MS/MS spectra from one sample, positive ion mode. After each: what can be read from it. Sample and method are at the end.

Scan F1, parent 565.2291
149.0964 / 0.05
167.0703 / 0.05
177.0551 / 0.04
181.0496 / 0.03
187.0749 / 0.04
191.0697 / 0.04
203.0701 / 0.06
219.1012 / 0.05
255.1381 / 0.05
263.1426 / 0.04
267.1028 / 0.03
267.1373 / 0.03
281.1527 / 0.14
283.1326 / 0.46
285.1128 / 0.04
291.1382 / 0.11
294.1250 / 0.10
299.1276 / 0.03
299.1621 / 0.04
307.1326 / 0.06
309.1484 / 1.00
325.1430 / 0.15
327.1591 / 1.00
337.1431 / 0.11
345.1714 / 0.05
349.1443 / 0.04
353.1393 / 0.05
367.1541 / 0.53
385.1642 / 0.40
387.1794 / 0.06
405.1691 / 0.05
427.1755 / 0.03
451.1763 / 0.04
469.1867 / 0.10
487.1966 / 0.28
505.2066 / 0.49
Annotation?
The ion is C28H37O12+. Estimated probability 0.98. Retention time: 5.2 min.
Peak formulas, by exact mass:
  149.0964 C10H13O+
  167.0703 C9H11O3+
  177.0551 C10H9O3+
  187.0749 C12H11O2+
  191.0697 C11H11O3+
  203.0701 C12H11O3+
  219.1012 C13H15O3+
  255.1381 C17H19O2+
  283.1326 C18H19O3+
  291.1382 C20H19O2+
  294.1250 C19H18O3+•
  307.1326 C20H19O3+
  309.1484 C20H21O3+
  325.1430 C20H21O4+
  327.1591 C20H23O4+
  337.1431 C21H21O4+
  345.1714 C20H25O5+
  353.1393 C21H21O5+
  367.1541 C22H23O5+
  385.1642 C22H25O6+
  387.1794 C22H27O6+
  405.1691 C25H25O5+
  451.1763 C26H27O7+
  469.1867 C26H29O8+ (loss of C2H8O4)
  487.1966 C26H31O9+ (loss of C2H6O3)
  505.2066 C26H33O10+ (loss of C2H4O2)

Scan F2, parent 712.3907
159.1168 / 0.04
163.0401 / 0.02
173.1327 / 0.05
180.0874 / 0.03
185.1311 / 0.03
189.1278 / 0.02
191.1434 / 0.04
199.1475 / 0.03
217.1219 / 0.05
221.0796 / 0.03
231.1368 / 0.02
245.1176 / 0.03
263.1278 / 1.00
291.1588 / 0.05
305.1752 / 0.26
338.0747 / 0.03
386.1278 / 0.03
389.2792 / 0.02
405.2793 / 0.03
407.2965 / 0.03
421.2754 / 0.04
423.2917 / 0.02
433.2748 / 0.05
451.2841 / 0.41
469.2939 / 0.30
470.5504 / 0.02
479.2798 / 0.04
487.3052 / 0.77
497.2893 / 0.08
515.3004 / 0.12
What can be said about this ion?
C36H58NO13+; most likely C36H54O13 as [M+NH4]+. No structure assigned. Estimated probability 0.99. Retention time: 5.1 min.
Peak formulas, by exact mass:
  173.1327 C13H17+
  191.1434 C13H19O+
  217.1219 C14H17O2+
  263.1278 C15H19O4+
  291.1588 C17H23O4+
  305.1752 C18H25O4+
  469.2939 C29H41O5+
  487.3052 C29H43O6+
  515.3004 C30H43O7+

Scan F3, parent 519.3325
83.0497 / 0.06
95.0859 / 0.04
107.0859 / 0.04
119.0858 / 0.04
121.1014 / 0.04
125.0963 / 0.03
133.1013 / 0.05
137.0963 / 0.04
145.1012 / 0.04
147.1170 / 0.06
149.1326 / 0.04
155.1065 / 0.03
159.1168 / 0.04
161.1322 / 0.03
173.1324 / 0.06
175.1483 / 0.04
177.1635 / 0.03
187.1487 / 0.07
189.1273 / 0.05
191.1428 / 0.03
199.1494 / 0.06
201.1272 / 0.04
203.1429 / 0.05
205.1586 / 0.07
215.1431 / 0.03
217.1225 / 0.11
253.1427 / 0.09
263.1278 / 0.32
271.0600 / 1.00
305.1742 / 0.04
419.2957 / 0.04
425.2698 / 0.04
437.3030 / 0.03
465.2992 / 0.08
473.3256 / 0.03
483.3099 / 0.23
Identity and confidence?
Ion formula probably C30H47O7+. Estimated probability 0.89. Retention time: 5.2 min.
Peak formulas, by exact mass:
  83.0497 C5H7O+
  95.0859 C7H11+
  133.1013 C10H13+
  137.0963 C9H13O+
  145.1012 C11H13+
  147.1170 C11H15+
  173.1324 C13H17+
  187.1487 C14H19+
  189.1273 C13H17O+
  201.1272 C14H17O+
  203.1429 C14H19O+
  205.1586 C14H21O+
  217.1225 C14H17O2+
  253.1427 C14H21O4+
  263.1278 C15H19O4+
  271.0600 C15H11O5+
  305.1742 C18H25O4+
  419.2957 C29H39O2+
  465.2992 C30H41O4+ (loss of 3 H2O)
  483.3099 C30H43O5+ (loss of 2 H2O)

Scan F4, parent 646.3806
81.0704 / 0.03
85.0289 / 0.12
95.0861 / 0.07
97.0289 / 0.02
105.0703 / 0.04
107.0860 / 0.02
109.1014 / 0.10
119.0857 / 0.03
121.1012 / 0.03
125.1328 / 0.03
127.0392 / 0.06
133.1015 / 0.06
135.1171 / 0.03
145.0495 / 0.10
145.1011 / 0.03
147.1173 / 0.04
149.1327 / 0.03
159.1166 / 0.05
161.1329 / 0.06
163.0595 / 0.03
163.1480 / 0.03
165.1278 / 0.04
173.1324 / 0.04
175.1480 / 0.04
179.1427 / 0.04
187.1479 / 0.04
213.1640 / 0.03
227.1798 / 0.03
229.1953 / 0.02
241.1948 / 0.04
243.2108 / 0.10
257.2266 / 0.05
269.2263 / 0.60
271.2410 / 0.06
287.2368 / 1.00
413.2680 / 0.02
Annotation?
C32H56NO12+; most likely C32H52O12 as [M+NH4]+. No structure assigned. Estimated probability 0.95. Retention time: 5.2 min.
Peak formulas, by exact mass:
  85.0289 C4H5O2+
  95.0861 C7H11+
  109.1014 C8H13+
  127.0392 C6H7O3+
  133.1015 C10H13+
  145.0495 C6H9O4+
  159.1166 C12H15+
  161.1329 C12H17+
  165.1278 C11H17O+
  173.1324 C13H17+
  175.1480 C13H19+
  179.1427 C12H19O+
  187.1479 C14H19+
  243.2108 C18H27+
  257.2266 C19H29+
  269.2263 C20H29+
  287.2368 C20H31O+

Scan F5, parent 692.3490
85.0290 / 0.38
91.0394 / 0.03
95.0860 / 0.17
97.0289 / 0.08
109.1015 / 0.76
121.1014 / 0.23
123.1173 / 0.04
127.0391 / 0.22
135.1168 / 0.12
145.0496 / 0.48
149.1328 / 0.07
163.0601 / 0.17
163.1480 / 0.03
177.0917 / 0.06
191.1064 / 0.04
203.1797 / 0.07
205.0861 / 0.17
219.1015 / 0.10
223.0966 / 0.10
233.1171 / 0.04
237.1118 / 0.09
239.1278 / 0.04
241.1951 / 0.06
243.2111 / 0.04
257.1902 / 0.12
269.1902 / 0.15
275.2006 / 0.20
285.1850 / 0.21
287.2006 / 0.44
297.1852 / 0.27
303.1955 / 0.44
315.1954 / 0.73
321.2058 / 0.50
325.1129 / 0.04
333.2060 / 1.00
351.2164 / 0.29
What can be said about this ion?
C32H54NO15+; most likely C32H50O15 as [M+NH4]+. No structure assigned. Likely class: Prenol lipids. Estimated probability 0.99. Retention time: 5.1 min.
Peak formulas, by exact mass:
  85.0290 C4H5O2+
  95.0860 C7H11+
  97.0289 C5H5O2+
  109.1015 C8H13+
  121.1014 C9H13+
  123.1173 C9H15+
  127.0391 C6H7O3+
  135.1168 C10H15+
  145.0496 C6H9O4+
  149.1328 C11H17+
  163.0601 C6H11O5+
  177.0917 C11H13O2+
  191.1064 C12H15O2+
  203.1797 C15H23+
  205.0861 C12H13O3+
  219.1015 C13H15O3+
  223.0966 C12H15O4+
  237.1118 C13H17O4+
  239.1278 C13H19O4+
  241.1951 C18H25+
  257.1902 C18H25O+
  269.1902 C19H25O+
  275.2006 C18H27O2+
  285.1850 C19H25O2+
  287.2006 C19H27O2+
  297.1852 C20H25O2+
  303.1955 C19H27O3+
  315.1954 C20H27O3+
  321.2058 C19H29O4+
  333.2060 C20H29O4+
  351.2164 C20H31O5+

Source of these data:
Organism or sample type: Plectranthus barbatus
MS platform: Orbitrap Fusion
Sample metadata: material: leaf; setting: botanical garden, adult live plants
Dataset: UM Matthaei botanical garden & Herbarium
